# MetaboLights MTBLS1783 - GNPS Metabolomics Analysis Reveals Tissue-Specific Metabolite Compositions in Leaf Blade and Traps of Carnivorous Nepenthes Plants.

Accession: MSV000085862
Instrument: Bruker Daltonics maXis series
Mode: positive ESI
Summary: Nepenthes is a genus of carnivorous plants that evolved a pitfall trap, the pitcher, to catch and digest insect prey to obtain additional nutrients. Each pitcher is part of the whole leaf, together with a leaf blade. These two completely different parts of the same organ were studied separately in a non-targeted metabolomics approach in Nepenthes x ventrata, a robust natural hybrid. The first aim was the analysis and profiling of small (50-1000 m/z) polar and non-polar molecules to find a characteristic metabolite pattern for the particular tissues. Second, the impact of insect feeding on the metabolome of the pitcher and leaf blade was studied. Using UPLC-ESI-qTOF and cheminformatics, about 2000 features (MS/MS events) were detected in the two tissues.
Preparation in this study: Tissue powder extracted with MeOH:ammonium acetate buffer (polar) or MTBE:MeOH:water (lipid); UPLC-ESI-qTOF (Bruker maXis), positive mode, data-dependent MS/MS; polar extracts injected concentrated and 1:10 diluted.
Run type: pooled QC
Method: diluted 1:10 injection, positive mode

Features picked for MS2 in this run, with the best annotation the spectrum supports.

{"title": 1, "precursor": 531.4044, "chargeState": "1+", "retentionTimeS": 1478, "m_z": [55.0180,57.0274,57.0699,58.0728,71.0873,73.0281,77.0051,85.1004,85.1214,89.0059,97.1040,99.0427,99.1152,105.0002,106.0024,111.1161,113.1320,122.0797,123.0106,125.1324,140.9657,167.1771,169.1944,177.0192,177.0542,178.0610,233.1886,241.2236,243.2174,273.1867,291.1988,345.1746,345.2080,346.1936,347.2046,363.2188], "intensity": [7,4,22,4,10,31,6,8,6,4,4,5,5,100,4,9,9,4,18,5,3,3,7,4,7,3,5,7,3,20,11,3,9,3,3,4], "label": ["","","","","","C3H5O2+","C2H5OS+","C6H13+","","C3H5OS+","","","","C3H5O2S+","","C8H15+","C8H17+","","C3H7O3S+","C9H17+","","","C12H25+","","","","","","","C15H29O2S+","C15H31O3S+","","C18H33O4S+","","","C18H35O5S+"]}
Annotation: [M+H]+ of C30H58O5S; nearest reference CCCCCCCCCCCCOC(=O)CCSCCC(=O)OCCCCCCC(O)CCCCC, or a close isomer. Branching and double-bond position are not determined by this spectrum.

{"title": 2, "precursor": 531.4059, "chargeState": "1+", "retentionTimeS": 1490, "m_z": [55.0176,57.0694,58.0743,71.0847,73.0290,77.0047,83.0969,85.1002,97.0984,99.1146,104.9999,106.9952,111.1177,113.1321,123.0104,124.0297,135.9715,168.1987,169.1967,185.1847,201.1235,237.1049,241.2250,273.1890,291.1999,292.1997,293.2084,336.1227,345.2078,346.2064,347.2014,426.6888,472.2958,514.4129,529.2791,531.4114], "intensity": [13,22,5,17,14,17,4,16,8,6,100,7,5,4,19,4,4,3,10,3,3,3,3,5,9,9,3,3,30,6,3,3,3,3,3,21], "label": ["C3H3O+","C4H9+","","C5H11+","C3H5O2+","C2H5OS+","","C6H13+","","","C3H5O2S+","","C8H15+","","C3H7O3S+","","","","","","","","","C15H29O2S+","C15H31O3S+","","","","C18H33O4S+","","","","","","","C30H59O5S+ (precursor)"]}
Annotation: Ion C30H59O5S+, likely [M+H]+ of C30H58O5S; structure open. Class: Carboxylic acids and derivatives.
Chance of each structure for C30H58O5S [M+H]+: Didodecyl 3,3'-sulphinylbispropionate, CCCCCCCCCCCCOC(=O)CC[S+]([O-])CCC(=O)OCCCCCCCCCCCC (0.30); CCCCCCCCCCCCOC(=O)CCSCCC(=O)OCCCCCCC(O)CCCCC (0.04); CCCCCCCCCCCCOC(=O)CCSCC(O)C(=O)OCCCCCCCCCCCC (0.03); CCCCCCCCCCCCOC(=O)CCSCCC(=O)OCCCCCCCCCCCCO (in silico) (0.03); something else (0.60)

{"title": 3, "precursor": 531.4042, "chargeState": "1+", "retentionTimeS": 1491, "m_z": [53.9929,56.9473,57.0697,58.0722,71.0860,73.0280,77.0043,83.0916,85.1007,86.0690,89.0078,97.1004,99.1175,105.0002,105.0301,105.0698,106.0015,106.9977,107.0163,107.9964,111.1164,113.1333,123.0115,159.0079,161.9748,167.1774,169.1944,171.2004,185.1913,273.1880,273.2652,291.1979,345.2079,386.1008,467.7586,531.4034], "intensity": [4,3,19,5,10,27,7,3,6,3,4,24,5,100,3,3,8,4,4,4,11,8,18,3,3,3,13,3,6,15,4,15,16,4,3,17], "label": ["","","","","C5H11+","C3H5O2+","C2H5OS+","","C6H13+","","","C7H13+","C7H15+","C3H5O2S+","","","","","","","C8H15+","C8H17+","C3H7O3S+","","","","C12H25+","","","C15H29O2S+","","C15H31O3S+","C18H33O4S+","","","C30H59O5S+ (precursor)"]}
Annotation: Level 3: C30H58O5S | [M+H]+ | CCCCCCCCCCCCOC(=O)CCSCCC(=O)OCCCCCCC(O)CCCCC or isomer Chain, branch and double-bond positions are not determined. Compound class: Organic acids and derivatives / Carboxylic acids and derivatives.

{"title": 4, "precursor": 531.4042, "chargeState": "1+", "retentionTimeS": 1504, "m_z": [57.0690,71.0839,73.0277,74.0967,85.1014,91.0562,97.0632,97.1017,99.1152,104.9654,105.0004,105.9983,106.9974,111.1148,112.9966,123.0103,125.1300,127.1473,133.0326,148.1149,167.1784,175.1331,181.0620,189.0896,273.1898,273.2433,291.2015,295.1208,329.2506,332.0612,345.2089,347.2020,402.2102,428.3105,439.3552,531.4039], "intensity": [14,16,19,5,9,8,5,10,7,9,100,4,8,6,5,16,6,7,4,4,4,6,9,6,11,4,7,7,4,5,16,8,5,6,6,23], "label": ["C4H9+","","C3H5O2+","","C6H13+","C4H11S+","","C7H13+","","","C3H5O2S+","","C2H3O5+","","","C3H7O3S+","","C9H19+","C5H9O2S+","","","C9H19O3+","","C12H13O2+","C15H29O2S+","C16H33O3+","","","","","C18H33O4S+","","","","","C30H59O5S+ (precursor)"]}
Annotation: Ion C30H59O5S+, likely [M+H]+ of C30H58O5S; structure open. Class: Carboxylic acids and derivatives.
Chance of each structure for C30H58O5S [M+H]+: Didodecyl 3,3'-sulphinylbispropionate, CCCCCCCCCCCCOC(=O)CC[S+]([O-])CCC(=O)OCCCCCCCCCCCC (0.30); CCCCCCCCCCCCOC(=O)CCSCCC(=O)OCCCCCCC(O)CCCCC (0.04); CCCCCCCCCCCCOC(=O)CCSCC(O)C(=O)OCCCCCCCCCCCC (0.03); CCCCCCCCCCCCOC(=O)CCSCCC(=O)OCCCCCCCCCCCCO (in silico) (0.03); something else (0.60)

{"title": 5, "precursor": 531.4042, "chargeState": "1+", "retentionTimeS": 1504, "m_z": [57.0687,71.0852,72.0918,73.0283,77.0130,83.0859,85.1002,97.1007,99.1141,102.0051,105.0004,106.0049,111.1160,123.0120,135.1016,169.1919,170.1911,177.0260,235.9764,273.1882,276.8712,277.0639,291.1977,310.2191,345.2111,346.2205,347.2061,363.2118,531.3993], "intensity": [23,14,14,17,6,7,27,17,18,8,100,9,5,48,11,10,5,6,8,8,8,7,7,6,38,5,5,5,12], "label": ["","C5H11+","","C3H5O2+","","C6H11+","C6H13+","C7H13+","","","C3H5O2S+","","C8H15+","C3H7O3S+","","","","","","C15H29O2S+","","","C15H31O3S+","","C18H33O4S+","","","",""]}
Annotation: Level 3: C30H58O5S | [M+H]+ | CCCCCCCCCCCCOC(=O)CCSCCC(=O)OCCCCCCC(O)CCCCC or isomer The spectrum does not place double bonds or branches. Compound class: Organic acids and derivatives / Carboxylic acids and derivatives.

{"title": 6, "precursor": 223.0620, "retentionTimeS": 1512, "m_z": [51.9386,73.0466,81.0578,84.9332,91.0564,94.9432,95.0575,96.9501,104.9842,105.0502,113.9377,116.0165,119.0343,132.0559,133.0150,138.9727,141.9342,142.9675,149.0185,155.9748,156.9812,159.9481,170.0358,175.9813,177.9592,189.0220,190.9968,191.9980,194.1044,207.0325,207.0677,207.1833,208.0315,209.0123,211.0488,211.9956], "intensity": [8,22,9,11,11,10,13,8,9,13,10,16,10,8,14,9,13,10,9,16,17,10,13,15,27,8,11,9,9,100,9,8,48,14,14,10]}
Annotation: Unknown.

{"title": 7, "precursor": 447.3430, "chargeState": "1+", "retentionTimeS": 1518, "m_z": [55.0548,57.0334,57.0694,69.0694,81.0704,83.0843,91.0541,97.1019,109.0995,123.1180,125.1345,135.0795,137.0586,139.0777,149.0589,151.0751,161.0598,165.0544,165.0899,167.0699,168.0745,177.0931,179.0683,191.0705,192.0733,193.0879,203.1080,205.0886,207.0995,219.0988,221.1144,233.1167,235.1322,411.3208,429.3367,447.3474], "intensity": [8,4,8,18,4,14,5,14,9,4,5,4,7,4,7,30,7,17,17,100,7,4,8,4,4,7,5,5,12,6,4,7,6,6,24,54], "label": ["C4H7+","C3H5O+","C4H9+","C5H9+","","C6H11+","C7H7+","C7H13+","","","","C9H11O+","C8H9O2+","","C9H9O2+","C9H11O2+","C10H9O2+","C9H9O3+","C10H13O2+","C9H11O3+","","","","C11H11O3+","","","","","","","","C14H17O3+","C14H19O3+","","C28H45O3+ loss of H2O","C28H47O4+ (precursor)"]}
Annotation: The ion is C28H47O4+.

{"title": 8, "precursor": 447.3434, "chargeState": "1+", "retentionTimeS": 1518, "m_z": [55.0549,57.0692,69.0700,71.0873,81.0690,83.0853,93.0686,95.0851,97.1011,109.0994,111.1162,123.0792,125.1325,137.0608,138.0656,147.0810,149.0610,151.0751,161.0603,165.0557,165.0910,167.0700,168.0728,175.0755,178.0634,179.1055,181.0854,189.0945,203.1071,205.0862,207.1027,217.1218,219.1004,429.3343,430.3381,447.3490], "intensity": [6,7,16,5,8,9,4,9,4,4,7,4,4,11,4,4,7,17,4,15,6,100,5,4,4,5,4,4,4,5,10,5,5,14,6,35], "label": ["C4H7+","C4H9+","C5H9+","","C6H9+","C6H11+","C7H9+","C7H11+","","","C8H15+","","C9H17+","","","C10H11O+","","C9H11O2+","C10H9O2+","","C10H13O2+","C9H11O3+","","C11H11O2+","","C11H15O2+","C10H13O3+","","C13H15O2+","C12H13O3+","C12H15O3+","C14H17O2+","C13H15O3+","C28H45O3+ loss of H2O","","C28H47O4+ (precursor)"]}
Annotation: The ion is C28H47O4+.

{"title": 9, "precursor": 447.3434, "chargeState": "1+", "retentionTimeS": 1519, "m_z": [55.0540,57.0696,69.0697,81.0701,83.0857,91.0555,95.0877,97.1015,107.0843,111.1161,121.0665,123.0817,137.0591,137.1328,146.0760,149.0585,151.0751,161.0593,165.0542,165.0916,166.0593,167.0699,168.0739,175.0754,179.0680,191.0686,193.0864,203.1021,205.0865,207.1023,219.1000,221.1208,235.1332,429.3356,430.3344,447.3462], "intensity": [8,7,16,3,17,4,6,8,3,3,3,4,15,4,3,6,23,6,8,7,3,100,6,4,5,3,3,3,5,12,6,4,3,16,4,45], "label": ["C4H7+","C4H9+","C5H9+","","C6H11+","","","C7H13+","","","","","C8H9O2+","C10H17+","","C9H9O2+","C9H11O2+","C10H9O2+","C9H9O3+","C10H13O2+","","C9H11O3+","","","","","","","C12H13O3+","C12H15O3+","C13H15O3+","","","C28H45O3+ loss of H2O","","C28H47O4+ (precursor)"]}
Annotation: The ion is C28H47O4+.

{"title": 10, "precursor": 447.3433, "chargeState": "1+", "retentionTimeS": 1521, "m_z": [55.0544,57.0715,69.0701,81.0701,83.0845,85.1006,93.0707,95.0850,97.1003,107.0845,109.1013,111.1165,119.0859,121.0654,123.0795,123.1172,137.0586,147.0789,149.0586,151.0747,152.0778,161.0582,165.0547,165.0905,167.0700,168.0741,181.0846,189.0892,193.0864,203.1060,205.0856,207.1019,219.0998,235.1343,429.3364,447.3460], "intensity": [6,3,13,4,9,2,3,3,6,3,3,5,2,3,3,2,8,3,4,26,2,4,14,6,100,6,4,6,4,4,9,4,4,3,13,28], "label": ["C4H7+","","C5H9+","C6H9+","C6H11+","","","","C7H13+","","","C8H15+","","","","","C8H9O2+","","C9H9O2+","C9H11O2+","","","C9H9O3+","C10H13O2+","C9H11O3+","","C10H13O3+","C12H13O2+","C11H13O3+","","C12H13O3+","","C13H15O3+","","C28H45O3+ loss of H2O","C28H47O4+ (precursor)"]}
Annotation: The ion is C28H47O4+.

{"title": 11, "precursor": 447.3431, "chargeState": "1+", "retentionTimeS": 1522, "m_z": [55.0541,57.0691,69.0701,81.0696,83.0862,93.0691,95.0854,97.1018,109.0646,111.1170,137.0591,139.0739,147.0794,149.0596,151.0762,161.0606,165.0543,165.0905,167.0698,168.0732,175.0764,178.0634,181.0863,191.0715,191.1038,193.0855,203.1096,205.0859,207.1013,215.1065,217.1237,219.1020,291.1961,429.3362,430.3390,447.3473], "intensity": [6,4,13,5,10,3,5,4,4,5,11,3,2,3,12,3,13,4,100,3,4,2,3,3,2,4,3,6,7,2,4,4,2,9,3,24], "label": ["C4H7+","C4H9+","C5H9+","C6H9+","C6H11+","","C7H11+","C7H13+","C7H9O+","C8H15+","C8H9O2+","","","","C9H11O2+","","C9H9O3+","","C9H11O3+","","","","","","","","","C12H13O3+","C12H15O3+","","","C13H15O3+","","C28H45O3+ loss of H2O","","C28H47O4+ (precursor)"]}
Annotation: The ion is C28H47O4+.

{"title": 12, "precursor": 447.3431, "chargeState": "1+", "retentionTimeS": 1522, "m_z": [55.0540,57.0703,69.0697,71.0850,81.0695,83.0859,91.0538,93.0687,95.0854,97.1006,109.0642,109.1009,111.1166,123.1173,137.0597,137.1347,139.0744,149.0607,151.0756,161.0601,165.0539,165.0909,167.0703,168.0721,175.0752,189.0890,191.0699,193.0845,205.0847,206.0903,207.1008,219.1006,221.1163,429.3366,430.3399,447.3470], "intensity": [6,7,12,5,8,11,3,3,4,6,3,5,6,3,15,3,4,4,17,3,8,5,100,3,6,3,3,6,3,3,7,3,5,8,4,31], "label": ["C4H7+","C4H9+","C5H9+","C5H11+","C6H9+","C6H11+","","","C7H11+","C7H13+","","C8H13+","C8H15+","","C8H9O2+","","C8H11O2+","","C9H11O2+","","C9H9O3+","C10H13O2+","C9H11O3+","","C11H11O2+","","","C11H13O3+","","","C12H15O3+","","C13H17O3+","C28H45O3+ loss of H2O","","C28H47O4+ (precursor)"]}
Annotation: The ion is C28H47O4+.

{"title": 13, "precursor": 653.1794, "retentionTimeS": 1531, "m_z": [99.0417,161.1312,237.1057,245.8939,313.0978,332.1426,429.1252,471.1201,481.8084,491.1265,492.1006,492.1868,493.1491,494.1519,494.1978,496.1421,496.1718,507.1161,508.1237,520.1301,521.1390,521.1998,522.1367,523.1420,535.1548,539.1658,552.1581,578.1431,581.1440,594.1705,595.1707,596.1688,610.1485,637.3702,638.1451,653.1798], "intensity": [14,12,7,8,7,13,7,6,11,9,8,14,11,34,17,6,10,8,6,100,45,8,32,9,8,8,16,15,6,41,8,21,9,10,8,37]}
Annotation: Unknown.

{"title": 14, "precursor": 447.3448, "chargeState": "1+", "retentionTimeS": 1533, "m_z": [46.0659,57.0702,69.0704,71.0869,72.0905,81.0700,83.0843,84.1121,93.0693,97.1018,108.0718,109.1029,111.1182,121.0634,137.0599,137.0969,141.1241,147.0753,151.0756,156.8485,161.0578,165.0531,167.0706,177.0922,180.1149,181.0818,193.0827,203.1108,207.1025,265.1328,333.2468,398.1982,411.3274,429.3308,430.3340,447.3465], "intensity": [9,14,13,17,10,14,23,10,10,14,9,12,17,9,20,12,10,9,17,9,11,25,100,17,11,9,11,13,16,11,10,10,8,30,14,48], "label": ["","C4H9+","C5H9+","","","C6H9+","C6H11+","","C7H9+","C7H13+","","","","C8H9O+","C8H9O2+","C9H13O+","","","C9H11O2+","","","C9H9O3+","C9H11O3+","","C11H16O2+•","","","","C12H15O3+","","","","C28H43O2+ loss of 2 H2O","","","C28H47O4+ (precursor)"]}
Annotation: The ion is C28H47O4+.

{"title": 15, "precursor": 447.3442, "chargeState": "1+", "retentionTimeS": 1534, "m_z": [57.0699,69.0705,81.0692,83.0864,84.0872,93.0688,95.0849,105.0683,109.1028,111.1156,123.1289,135.0823,137.0586,139.0728,139.1505,141.0949,151.0753,157.0993,165.0499,167.0707,177.0907,178.9912,191.1033,193.0889,205.0854,207.1006,220.1076,221.1179,228.0698,251.2098,286.1254,319.2271,347.2506,429.3355,445.2939,447.3453], "intensity": [12,12,19,14,8,12,8,11,12,14,10,15,22,8,14,10,25,8,11,100,9,8,9,13,9,15,10,21,9,9,8,10,9,19,8,59], "label": ["C4H9+","C5H9+","C6H9+","C6H11+","","C7H9+","C7H11+","","","C8H15+","","","C8H9O2+","","","","C9H11O2+","","","C9H11O3+","C11H13O2+","","","","C12H13O3+","C12H15O3+","","C13H17O3+","","","","C20H31O3+","","C28H45O3+ loss of H2O","","C28H47O4+ (precursor)"]}
Annotation: Best ion formula, uncertain: C28H47O4+.

{"title": 16, "precursor": 447.3439, "chargeState": "1+", "retentionTimeS": 1534, "m_z": [57.0698,83.0863,95.0855,97.1050,100.0740,107.0835,109.1022,111.1147,119.0464,129.1008,137.0561,137.1340,145.1028,149.0577,151.0770,152.0799,158.9622,159.0796,161.0597,165.0540,165.0925,166.0546,167.0695,175.0760,177.0911,191.0723,191.1779,192.0753,203.1042,205.0858,294.2876,319.2274,387.3686,429.3336,430.3319,447.3432], "intensity": [10,15,18,8,5,7,5,10,5,6,8,7,5,9,25,7,6,7,9,19,5,6,100,15,13,8,6,10,9,11,6,5,8,33,7,30], "label": ["C4H9+","C6H11+","C7H11+","","","","","","","","","","","","","","","C11H11O+","C10H9O2+","C9H9O3+","","","C9H11O3+","C11H11O2+","C11H13O2+","","C14H23+","","","C12H13O3+","","C20H31O3+","","C28H45O3+ loss of H2O","","C28H47O4+ (precursor)"]}
Annotation: The ion is C28H47O4+.

{"title": 17, "precursor": 447.3435, "chargeState": "1+", "retentionTimeS": 1543, "m_z": [55.0534,57.0695,68.9968,69.0696,83.0854,95.0837,97.1015,109.1022,119.0864,121.0645,137.0603,138.0643,149.0574,149.0949,151.0742,152.0781,161.0581,165.0519,165.0900,167.0704,168.0734,175.0746,177.0900,179.0712,189.0893,191.1052,193.0855,205.0818,207.1035,221.1160,235.1326,271.1646,303.1978,429.3372,430.3332,447.3460], "intensity": [11,5,5,13,16,10,6,5,5,7,23,7,5,5,31,8,10,14,8,100,5,6,6,8,10,10,9,6,13,7,6,6,5,22,8,55], "label": ["C4H7+","C4H9+","C3HO2+","C5H9+","C6H11+","","C7H13+","C8H13+","C9H11+","C8H9O+","C8H9O2+","","","C10H13O+","C9H11O2+","","C10H9O2+","","C10H13O2+","C9H11O3+","","C11H11O2+","C11H13O2+","C10H11O3+","C12H13O2+","C12H15O2+","C11H13O3+","","","C13H17O3+","C14H19O3+","","","C28H45O3+ loss of H2O","","C28H47O4+ (precursor)"]}
Annotation: The ion is C28H47O4+.

{"title": 18, "precursor": 447.3438, "chargeState": "1+", "retentionTimeS": 1544, "m_z": [55.0543,57.0699,69.0691,71.0853,83.0859,95.0853,97.0989,109.0635,123.0809,123.1164,125.1333,137.0581,151.0740,161.0586,165.0541,165.0889,165.1645,167.0704,167.0933,168.0757,175.0751,177.0907,179.0704,179.1064,191.0705,193.0833,205.0865,207.1003,219.1021,233.1158,247.1378,333.2473,411.3254,429.3362,430.3383,447.3463], "intensity": [12,17,19,7,18,8,7,10,6,8,6,10,33,4,15,5,4,100,5,8,14,6,5,6,6,5,12,19,14,7,6,5,6,18,5,63], "label": ["C4H7+","C4H9+","C5H9+","C5H11+","C6H11+","C7H11+","","C7H9O+","C8H11O+","C9H15+","C9H17+","","C9H11O2+","C10H9O2+","C9H9O3+","","C12H21+","C9H11O3+","","","C11H11O2+","C11H13O2+","C10H11O3+","C11H15O2+","C11H11O3+","","C12H13O3+","C12H15O3+","C13H15O3+","C14H17O3+","","","C28H43O2+ loss of 2 H2O","C28H45O3+ loss of H2O","","C28H47O4+ (precursor)"]}
Annotation: The ion is C28H47O4+.
